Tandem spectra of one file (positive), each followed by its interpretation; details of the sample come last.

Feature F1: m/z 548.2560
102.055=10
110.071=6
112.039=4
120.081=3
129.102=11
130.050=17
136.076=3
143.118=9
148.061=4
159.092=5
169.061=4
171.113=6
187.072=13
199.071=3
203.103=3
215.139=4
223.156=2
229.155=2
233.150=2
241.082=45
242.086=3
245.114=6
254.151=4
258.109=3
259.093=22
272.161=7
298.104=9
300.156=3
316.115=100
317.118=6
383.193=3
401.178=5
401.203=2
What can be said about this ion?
C22H38N5O11+; most likely C22H37N5O11 as [M+H]+. No structure assigned. RT 1.8 min.
Annotated peaks: m/z 401.178 C14H29N2O11+ | m/z 316.115 C12H18N3O7+ | m/z 298.104 C12H16N3O6+ | m/z 272.161 C12H22N3O4+ | m/z 259.093 C10H15N2O6+ | m/z 254.151 C12H20N3O3+ | m/z 245.114 C10H17N2O5+ | m/z 241.082 C10H13N2O5+ | m/z 215.139 C10H19N2O3+ | m/z 187.072 C7H11N2O4+ | m/z 171.113 C8H15N2O2+ | m/z 159.092 C10H11N2+ | m/z 143.118 C7H15N2O+ | m/z 130.050 C5H8NO3+ | m/z 129.102 C6H13N2O+ | m/z 112.039 C5H6NO2+ | m/z 110.071 C5H8N3+ | m/z 102.055 C4H8NO2+

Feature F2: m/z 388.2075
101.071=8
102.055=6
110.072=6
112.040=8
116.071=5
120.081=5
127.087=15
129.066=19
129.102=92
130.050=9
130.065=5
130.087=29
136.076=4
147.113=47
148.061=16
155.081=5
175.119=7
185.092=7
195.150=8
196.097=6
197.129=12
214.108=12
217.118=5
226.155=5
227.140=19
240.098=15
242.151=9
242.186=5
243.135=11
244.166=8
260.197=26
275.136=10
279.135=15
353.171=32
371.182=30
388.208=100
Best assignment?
C17H30N3O7+; most likely C17H29N3O7 as [M+H]+. No structure assigned. RT 1.8 min.
Annotated peaks: m/z 388.208 precursor | m/z 371.182 C17H27N2O7+ | m/z 353.171 C17H25N2O6+ | m/z 279.135 C14H19N2O4+ | m/z 260.197 C12H26N3O3+ | m/z 244.166 C11H22N3O3+ | m/z 243.135 C11H19N2O4+ | m/z 242.186 C12H24N3O2+ | m/z 242.151 C11H20N3O3+ | m/z 240.098 C10H14N3O4+ | m/z 227.140 C11H19N2O3+ | m/z 226.155 C11H20N3O2+ | m/z 217.118 C9H17N2O4+ | m/z 214.108 C10H16NO4+ | m/z 197.129 C10H17N2O2+ | m/z 196.097 C10H14NO3+ | m/z 195.150 C11H19N2O+ | m/z 185.092 C8H13N2O3+ | m/z 155.081 C7H11N2O2+ | m/z 148.061 C5H10NO4+ | m/z 147.113 C6H15N2O2+ | m/z 136.076 C8H10NO+ | m/z 130.087 C6H12NO2+ | m/z 130.065 C9H8N+ | m/z 130.050 C5H8NO3+ | m/z 129.102 C6H13N2O+ | m/z 129.066 C5H9N2O2+ | m/z 127.087 C6H11N2O+ | m/z 120.081 C8H10N+ | m/z 116.071 C5H10NO2+ | m/z 112.040 C5H6NO2+ | m/z 110.072 C5H8N3+ | m/z 102.055 C4H8NO2+ | m/z 101.071 C4H9N2O+

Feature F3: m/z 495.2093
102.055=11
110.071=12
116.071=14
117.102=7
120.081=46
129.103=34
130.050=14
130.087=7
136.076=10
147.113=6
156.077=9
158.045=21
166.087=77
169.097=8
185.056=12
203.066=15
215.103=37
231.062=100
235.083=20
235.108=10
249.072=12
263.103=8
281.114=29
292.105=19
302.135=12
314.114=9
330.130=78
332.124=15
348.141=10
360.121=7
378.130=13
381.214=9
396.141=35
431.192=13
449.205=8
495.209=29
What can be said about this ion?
C22H31N4O9+; most likely C22H30N4O9 as [M+H]+. No structure assigned. RT 1.9 min.
Annotated peaks: m/z 495.209 precursor | m/z 449.205 C21H29N4O7+ | m/z 431.192 C21H27N4O6+ | m/z 396.141 C17H22N3O8+ | m/z 381.214 C18H29N4O5+ | m/z 378.130 C17H20N3O7+ | m/z 348.141 C13H22N3O8+ | m/z 332.124 C16H18N3O5+ | m/z 330.130 C13H20N3O7+ | m/z 314.114 C16H16N3O4+ | m/z 302.135 C12H20N3O6+ | m/z 292.105 C14H16N2O5+• | m/z 281.114 C13H17N2O5+ | m/z 263.103 C13H15N2O4+ | m/z 249.072 C8H13N2O7+ | m/z 235.108 C12H15N2O3+ | m/z 235.083 C10H11N4O3+ | m/z 231.062 C8H11N2O6+ | m/z 215.103 C9H15N2O4+ | m/z 203.066 C7H11N2O5+ | m/z 185.056 C7H9N2O4+ | m/z 169.097 C8H13N2O2+ | m/z 166.087 C9H12NO2+ | m/z 158.045 C6H8NO4+ | m/z 156.077 C6H10N3O2+ | m/z 147.113 C6H15N2O2+ | m/z 136.076 C8H10NO+ | m/z 130.087 C6H12NO2+ | m/z 130.050 C5H8NO3+ | m/z 129.103 C6H13N2O+ | m/z 120.081 C8H10N+ | m/z 117.102 C5H13N2O+ | m/z 116.071 C5H10NO2+ | m/z 110.071 C5H8N3+ | m/z 102.055 C4H8NO2+
Chance of each structure for C22H30N4O9 [M+H]+: CC(C)C(N)C(=O)NC(CC(=O)O)C(=O)NC(CC(=O)O)C(=O)NC(Cc1ccccc1)C(=O)O (in silico): 0.16 | not listed: 0.84

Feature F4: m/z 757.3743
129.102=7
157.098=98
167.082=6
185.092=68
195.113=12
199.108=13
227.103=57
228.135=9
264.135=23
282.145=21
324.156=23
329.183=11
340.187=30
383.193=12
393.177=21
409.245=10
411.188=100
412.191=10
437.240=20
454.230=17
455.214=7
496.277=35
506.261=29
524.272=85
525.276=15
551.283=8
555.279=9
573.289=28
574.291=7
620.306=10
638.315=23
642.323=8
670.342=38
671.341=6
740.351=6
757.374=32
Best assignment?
C32H53N8O13+; most likely C32H52N8O13 as [M+H]+. No structure assigned. Likely class: Polypeptides. RT 2.0 min.
Annotated peaks: m/z 757.374 precursor | m/z 670.342 C29H48N7O11+ | m/z 638.315 C28H44N7O10+ | m/z 264.135 C13H18N3O3+ | m/z 199.108 C9H15N2O3+ | m/z 195.113 C10H15N2O2+ | m/z 185.092 C8H13N2O3+ | m/z 167.082 C8H11N2O2+ | m/z 157.098 C7H13N2O2+ | m/z 129.102 C6H13N2O+

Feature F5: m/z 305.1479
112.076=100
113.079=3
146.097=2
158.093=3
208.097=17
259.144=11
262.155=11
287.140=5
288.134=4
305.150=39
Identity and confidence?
C16H21N2O4+; most likely C16H20N2O4 as [M+H]+. No structure assigned. Likely class: Carboxylic acids and derivatives. RT 2.0 min.
Annotated peaks: m/z 305.150 precursor | m/z 287.140 C16H19N2O3+ | m/z 259.144 C15H19N2O2+ | m/z 208.097 C11H14NO3+ | m/z 112.076 C6H10NO+
Chance of each structure for C16H20N2O4 [M+H]+: CC(=O)N1CCCC1C(=O)NC(Cc1ccccc1)C(=O)O: 0.23 | CC(=O)NC(Cc1ccccc1)C(=O)N1CCCC1C(=O)O: 0.04 | not listed: 0.73

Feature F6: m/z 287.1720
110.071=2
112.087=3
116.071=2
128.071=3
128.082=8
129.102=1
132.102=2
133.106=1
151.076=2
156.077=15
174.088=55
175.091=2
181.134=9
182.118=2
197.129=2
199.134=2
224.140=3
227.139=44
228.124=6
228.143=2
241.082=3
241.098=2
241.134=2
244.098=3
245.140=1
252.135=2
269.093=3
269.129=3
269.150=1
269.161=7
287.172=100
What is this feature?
C12H23N4O4+; most likely C12H22N4O4 as [M+H]+. No structure assigned. Likely class: Carboxylic acids and derivatives. RT 2.1 min.
Annotated peaks: m/z 287.172 precursor | m/z 269.161 C12H21N4O3+ | m/z 252.135 C12H18N3O3+ | m/z 228.124 C11H18NO4+ | m/z 227.139 C11H19N2O3+ | m/z 224.140 C11H18N3O2+ | m/z 181.134 C10H17N2O+ | m/z 174.088 C6H12N3O3+ | m/z 156.077 C6H10N3O2+ | m/z 128.082 C5H10N3O+ | m/z 128.071 C6H10NO2+ | m/z 112.087 C5H10N3+

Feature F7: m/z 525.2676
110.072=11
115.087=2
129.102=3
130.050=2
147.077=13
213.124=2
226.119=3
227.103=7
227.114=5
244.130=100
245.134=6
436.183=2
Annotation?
Ion formula C23H37N6O8+; adduct and structure open. Likely class: Polypeptides. RT 2.1 min.
Annotated peaks: m/z 244.130 C10H18N3O4+ | m/z 227.114 C9H15N4O3+ | m/z 147.077 C5H11N2O3+ | m/z 110.072 C5H8N3+

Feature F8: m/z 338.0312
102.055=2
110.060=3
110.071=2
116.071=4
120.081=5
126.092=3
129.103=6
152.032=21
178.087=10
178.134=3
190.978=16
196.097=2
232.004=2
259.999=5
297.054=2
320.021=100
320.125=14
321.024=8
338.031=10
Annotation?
C12H13NNaO7S+; most likely C12H13NO7S as [M+Na]+. No structure assigned. Likely class: Carboxylic acids and derivatives. Another ion of the same compound would help confirm this. RT 2.2 min.
Annotated peaks: m/z 338.031 precursor | m/z 320.021 C12H11NNaO6S+ | m/z 259.999 C10H7NNaO4S+ | m/z 190.978 C7H4NaO3S+ | m/z 178.087 C10H12NO2+ | m/z 152.032 C5H7NNaO3+ | m/z 120.081 C8H10N+ | m/z 116.071 C5H10NO2+

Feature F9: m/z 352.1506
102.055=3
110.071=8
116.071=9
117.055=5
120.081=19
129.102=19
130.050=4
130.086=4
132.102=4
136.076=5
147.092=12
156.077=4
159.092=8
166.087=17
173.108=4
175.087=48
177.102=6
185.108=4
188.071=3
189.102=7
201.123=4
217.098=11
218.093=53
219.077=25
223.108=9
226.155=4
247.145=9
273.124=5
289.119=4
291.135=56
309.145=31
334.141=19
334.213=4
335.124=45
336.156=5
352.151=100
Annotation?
Ion formula C16H22N3O6+; adduct and structure open. RT 2.2 min.
Annotated peaks: m/z 352.151 precursor | m/z 335.124 C16H19N2O6+ | m/z 334.141 C16H20N3O5+ | m/z 309.145 C15H21N2O5+ | m/z 291.135 C15H19N2O4+ | m/z 289.119 C15H17N2O4+ | m/z 273.124 C15H17N2O3+ | m/z 247.145 C14H19N2O2+ | m/z 223.108 C11H15N2O3+ | m/z 219.077 C11H11N2O3+ | m/z 218.093 C11H12N3O2+ | m/z 217.098 C12H13N2O2+ | m/z 201.123 C9H17N2O3+ | m/z 189.102 C11H13N2O+ | m/z 188.071 C11H10NO2+ | m/z 185.108 C12H13N2+ | m/z 177.102 C10H13N2O+ | m/z 175.087 C10H11N2O+ | m/z 173.108 C11H13N2+ | m/z 166.087 C9H12NO2+ | m/z 159.092 C10H11N2+ | m/z 156.077 C6H10N3O2+ | m/z 147.092 C9H11N2+ | m/z 136.076 C8H10NO+ | m/z 132.102 C6H14NO2+ | m/z 130.086 C6H12NO2+ | m/z 130.050 C5H8NO3+ | m/z 129.102 C6H13N2O+ | m/z 120.081 C8H10N+ | m/z 117.055 C5H9O3+ | m/z 116.071 C5H10NO2+ | m/z 110.071 C5H8N3+ | m/z 102.055 C4H8NO2+

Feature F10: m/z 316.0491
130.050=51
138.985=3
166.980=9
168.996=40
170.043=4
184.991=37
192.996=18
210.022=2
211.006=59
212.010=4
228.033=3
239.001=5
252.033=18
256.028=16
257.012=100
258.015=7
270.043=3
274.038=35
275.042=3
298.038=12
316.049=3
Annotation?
C12H14NO7S+; most likely C12H13NO7S as [M+H]+. No structure assigned. Likely class: Carboxylic acids and derivatives. RT 2.2 min.
Annotated peaks: m/z 316.049 precursor | m/z 298.038 C12H12NO6S+ | m/z 274.038 C10H12NO6S+ | m/z 257.012 C10H9O6S+ | m/z 256.028 C10H10NO5S+ | m/z 252.033 C11H10NO4S+ | m/z 239.001 C10H7O5S+ | m/z 211.006 C9H7O4S+ | m/z 192.996 C9H5O3S+ | m/z 184.991 C7H5O4S+ | m/z 168.996 C7H5O3S+ | m/z 130.050 C5H8NO3+

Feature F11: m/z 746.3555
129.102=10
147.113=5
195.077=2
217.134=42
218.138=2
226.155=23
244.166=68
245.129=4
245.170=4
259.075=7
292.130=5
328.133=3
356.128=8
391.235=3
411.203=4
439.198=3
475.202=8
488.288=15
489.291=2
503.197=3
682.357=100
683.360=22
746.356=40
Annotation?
C35H52N7O9S+; most likely C35H51N7O9S as [M+H]+. No structure assigned. Likely class: Polypeptides. RT 2.3 min.
Annotated peaks: m/z 746.356 precursor | m/z 245.129 C14H17N2O2+ | m/z 244.166 C11H22N3O3+ | m/z 226.155 C11H20N3O2+ | m/z 217.134 C13H17N2O+ | m/z 147.113 C6H15N2O2+ | m/z 129.102 C6H13N2O+
Chance of each structure for C35H51N7O9S [M+H]+: CS(=O)CCC(NC(=O)C1CCC(=O)N1)C(=O)N1CCCC1C(=O)NC(Cc1ccccc1)C(=O)N1CCCC1C(=O)NC(CCCCN)C(=O)O (in silico): 0.20 | not listed: 0.80

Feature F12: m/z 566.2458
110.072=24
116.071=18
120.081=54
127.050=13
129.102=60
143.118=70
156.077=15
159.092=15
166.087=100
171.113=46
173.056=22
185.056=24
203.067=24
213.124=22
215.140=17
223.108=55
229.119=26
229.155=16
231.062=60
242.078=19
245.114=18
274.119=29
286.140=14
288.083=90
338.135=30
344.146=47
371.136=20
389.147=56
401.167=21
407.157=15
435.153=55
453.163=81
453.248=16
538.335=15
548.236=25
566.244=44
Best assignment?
C25H36N5O10+; most likely C25H35N5O10 as [M+H]+. No structure assigned. Likely class: Polypeptides. RT 2.3 min.
Annotated peaks: m/z 566.244 precursor | m/z 548.236 C25H34N5O9+ | m/z 453.248 C22H35N3O7+• | m/z 453.163 C19H25N4O9+ | m/z 401.167 C16H25N4O8+ | m/z 389.147 C18H21N4O6+ | m/z 344.146 C14H22N3O7+ | m/z 338.135 C15H20N3O6+ | m/z 288.083 C10H14N3O7+ | m/z 286.140 C12H20N3O5+ | m/z 274.119 C14H16N3O3+ | m/z 245.114 C10H17N2O5+ | m/z 242.078 C9H12N3O5+ | m/z 231.062 C8H11N2O6+ | m/z 229.155 C11H21N2O3+ | m/z 229.119 C10H17N2O4+ | m/z 223.108 C11H15N2O3+ | m/z 215.140 C10H19N2O3+ | m/z 213.124 C10H17N2O3+ | m/z 203.067 C7H11N2O5+ | m/z 185.056 C7H9N2O4+ | m/z 173.056 C6H9N2O4+ | m/z 171.113 C8H15N2O2+ | m/z 166.087 C9H12NO2+ | m/z 159.092 C10H11N2+ | m/z 156.077 C6H10N3O2+ | m/z 143.118 C7H15N2O+ | m/z 129.102 C6H13N2O+ | m/z 127.050 C5H7N2O2+ | m/z 120.081 C8H10N+ | m/z 116.071 C5H10NO2+ | m/z 110.072 C5H8N3+

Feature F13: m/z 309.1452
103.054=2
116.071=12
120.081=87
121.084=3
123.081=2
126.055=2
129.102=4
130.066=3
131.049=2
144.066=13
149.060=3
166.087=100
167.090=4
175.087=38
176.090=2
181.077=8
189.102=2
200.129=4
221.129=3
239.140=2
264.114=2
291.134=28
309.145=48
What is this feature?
Ion formula C15H21N2O5+; adduct and structure open. Likely class: Carboxylic acids and derivatives. RT 2.4 min.
Annotated peaks: m/z 309.145 precursor | m/z 291.134 C15H19N2O4+ | m/z 200.129 C10H18NO3+ | m/z 181.077 C12H9N2+ | m/z 175.087 C10H11N2O+ | m/z 166.087 C9H12NO2+ | m/z 144.066 C6H10NO3+ | m/z 120.081 C8H10N+ | m/z 116.071 C5H10NO2+

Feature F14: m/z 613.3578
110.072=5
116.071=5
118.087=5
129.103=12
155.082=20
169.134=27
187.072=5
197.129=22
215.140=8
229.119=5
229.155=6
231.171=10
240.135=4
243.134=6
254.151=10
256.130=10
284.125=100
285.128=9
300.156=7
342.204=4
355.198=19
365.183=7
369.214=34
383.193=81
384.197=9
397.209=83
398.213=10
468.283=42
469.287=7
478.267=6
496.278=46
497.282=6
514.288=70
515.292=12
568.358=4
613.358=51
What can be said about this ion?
C28H49N6O9+; most likely C28H48N6O9 as [M+H]+. No structure assigned. RT 2.6 min.
Annotated peaks: m/z 613.358 precursor | m/z 514.288 C23H40N5O8+ | m/z 496.278 C23H38N5O7+ | m/z 478.267 C23H36N5O6+ | m/z 468.283 C22H38N5O6+ | m/z 397.209 C18H29N4O6+ | m/z 383.193 C17H27N4O6+ | m/z 369.214 C17H29N4O5+ | m/z 365.183 C17H25N4O5+ | m/z 355.198 C16H27N4O5+ | m/z 300.156 C13H22N3O5+ | m/z 284.125 C12H18N3O5+ | m/z 256.130 C11H18N3O4+ | m/z 254.151 C12H20N3O3+ | m/z 240.135 C11H18N3O3+ | m/z 231.171 C11H23N2O3+ | m/z 229.155 C11H21N2O3+ | m/z 215.140 C10H19N2O3+ | m/z 197.129 C10H17N2O2+ | m/z 169.134 C9H17N2O+ | m/z 155.082 C7H11N2O2+ | m/z 129.103 C6H13N2O+ | m/z 118.087 C5H12NO2+ | m/z 116.071 C5H10NO2+ | m/z 110.072 C5H8N3+

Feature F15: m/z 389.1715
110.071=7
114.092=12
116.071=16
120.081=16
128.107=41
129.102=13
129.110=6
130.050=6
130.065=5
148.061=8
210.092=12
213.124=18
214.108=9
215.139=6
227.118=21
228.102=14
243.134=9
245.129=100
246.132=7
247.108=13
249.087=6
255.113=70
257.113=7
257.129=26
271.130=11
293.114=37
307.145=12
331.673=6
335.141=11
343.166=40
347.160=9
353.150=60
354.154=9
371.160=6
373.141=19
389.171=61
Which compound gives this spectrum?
Ion formula C20H25N2O6+; adduct and structure open. RT 2.6 min.
Annotated peaks: m/z 389.171 precursor | m/z 373.141 C19H21N2O6+ | m/z 371.160 C20H23N2O5+ | m/z 353.150 C20H21N2O4+ | m/z 347.160 C18H23N2O5+ | m/z 343.166 C19H23N2O4+ | m/z 335.141 C20H19N2O3+ | m/z 307.145 C19H19N2O2+ | m/z 293.114 C14H17N2O5+ | m/z 271.130 C12H19N2O5+ | m/z 257.129 C15H17N2O2+ | m/z 257.113 C11H17N2O5+ | m/z 255.113 C15H15N2O2+ | m/z 249.087 C12H13N2O4+ | m/z 247.108 C13H15N2O3+ | m/z 245.129 C14H17N2O2+ | m/z 243.134 C11H19N2O4+ | m/z 228.102 C14H14NO2+ | m/z 227.118 C14H15N2O+ | m/z 215.139 C10H19N2O3+ | m/z 214.108 C10H16NO4+ | m/z 213.124 C10H17N2O3+ | m/z 210.092 C14H12NO+ | m/z 148.061 C5H10NO4+ | m/z 130.065 C9H8N+ | m/z 130.050 C5H8NO3+ | m/z 129.102 C6H13N2O+ | m/z 128.107 C7H14NO+ | m/z 120.081 C8H10N+ | m/z 116.071 C5H10NO2+ | m/z 114.092 C6H12NO+

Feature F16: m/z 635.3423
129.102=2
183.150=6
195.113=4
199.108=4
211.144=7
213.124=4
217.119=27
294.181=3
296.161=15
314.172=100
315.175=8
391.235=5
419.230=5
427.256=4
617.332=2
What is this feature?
C30H47N6O9+; most likely C30H46N6O9 as [M+H]+. No structure assigned. RT 2.6 min.
Annotated peaks: m/z 427.256 C20H35N4O6+ | m/z 419.230 C21H31N4O5+ | m/z 314.172 C14H24N3O5+ | m/z 296.161 C14H22N3O4+ | m/z 211.144 C11H19N2O2+ | m/z 183.150 C10H19N2O+
Chance of each structure for C30H46N6O9 [M+H]+: CC(C)CC(NC(=O)C1CCCN1C(=O)C1CCC(=O)N1)C(=O)N1CCCC1C(=O)N1CCCC1C(=O)NC(C(=O)O)C(C)O (in silico): 0.13 | CCC(C)C(NC(=O)C1CCCN1C(=O)C1CCC(=O)N1)C(=O)N1CCCC1C(=O)N1CCCC1C(=O)NC(C(=O)O)C(C)O (in silico): 0.03 | not listed: 0.84

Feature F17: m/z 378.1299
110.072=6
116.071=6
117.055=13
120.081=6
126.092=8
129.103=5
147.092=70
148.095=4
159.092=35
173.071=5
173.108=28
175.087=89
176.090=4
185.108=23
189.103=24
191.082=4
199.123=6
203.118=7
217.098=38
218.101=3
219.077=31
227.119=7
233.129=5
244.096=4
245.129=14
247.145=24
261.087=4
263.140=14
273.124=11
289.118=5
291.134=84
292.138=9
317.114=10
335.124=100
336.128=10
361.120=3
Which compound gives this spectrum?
Ion formula C17H20N3O7+; adduct and structure open. Another ion of the same compound would help confirm this. RT 2.7 min.
Annotated peaks: m/z 335.124 C16H19N2O6+ | m/z 317.114 C16H17N2O5+ | m/z 291.134 C15H19N2O4+ | m/z 289.118 C15H17N2O4+ | m/z 273.124 C15H17N2O3+ | m/z 263.140 C14H19N2O3+ | m/z 261.087 C13H13N2O4+ | m/z 247.145 C14H19N2O2+ | m/z 245.129 C14H17N2O2+ | m/z 244.096 C14H14NO3+ | m/z 233.129 C13H17N2O2+ | m/z 227.119 C14H15N2O+ | m/z 219.077 C11H11N2O3+ | m/z 217.098 C12H13N2O2+ | m/z 203.118 C12H15N2O+ | m/z 199.123 C13H15N2+ | m/z 189.103 C11H13N2O+ | m/z 185.108 C12H13N2+ | m/z 175.087 C10H11N2O+ | m/z 173.108 C11H13N2+ | m/z 173.071 C10H9N2O+ | m/z 159.092 C10H11N2+ | m/z 147.092 C9H11N2+ | m/z 129.103 C6H13N2O+ | m/z 126.092 C7H12NO+ | m/z 120.081 C8H10N+ | m/z 117.055 C5H9O3+ | m/z 116.071 C5H10NO2+ | m/z 110.072 C5H8N3+

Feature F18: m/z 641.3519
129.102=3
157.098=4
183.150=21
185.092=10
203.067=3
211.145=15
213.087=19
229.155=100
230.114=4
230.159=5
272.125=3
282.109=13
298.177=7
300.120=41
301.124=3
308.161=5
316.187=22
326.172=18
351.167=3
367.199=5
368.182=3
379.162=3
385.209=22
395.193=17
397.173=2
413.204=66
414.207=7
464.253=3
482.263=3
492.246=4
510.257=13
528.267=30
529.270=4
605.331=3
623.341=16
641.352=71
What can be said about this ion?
C29H49N6O10+; most likely C29H48N6O10 as [M+H]+. No structure assigned. RT 2.8 min.
Annotated peaks: m/z 641.352 precursor | m/z 623.341 C29H47N6O9+ | m/z 528.267 C23H38N5O9+ | m/z 510.257 C23H36N5O8+ | m/z 492.246 C23H34N5O7+ | m/z 413.204 C18H29N4O7+ | m/z 367.199 C17H27N4O5+ | m/z 326.172 C15H24N3O5+ | m/z 316.187 C14H26N3O5+ | m/z 308.161 C15H22N3O4+ | m/z 300.120 C12H18N3O6+ | m/z 298.177 C14H24N3O4+ | m/z 282.109 C12H16N3O5+ | m/z 229.155 C11H21N2O3+ | m/z 211.145 C11H19N2O2+ | m/z 185.092 C8H13N2O3+ | m/z 183.150 C10H19N2O+

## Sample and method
Source: Streptomyces sp.
MS platform: Q Exactive
Sample metadata: method: C18 reversed phase, positive mode DDA, Q Exactive; material: culture extract; time: 14 days; extract: methanol; medium: ISP-2 agar
Data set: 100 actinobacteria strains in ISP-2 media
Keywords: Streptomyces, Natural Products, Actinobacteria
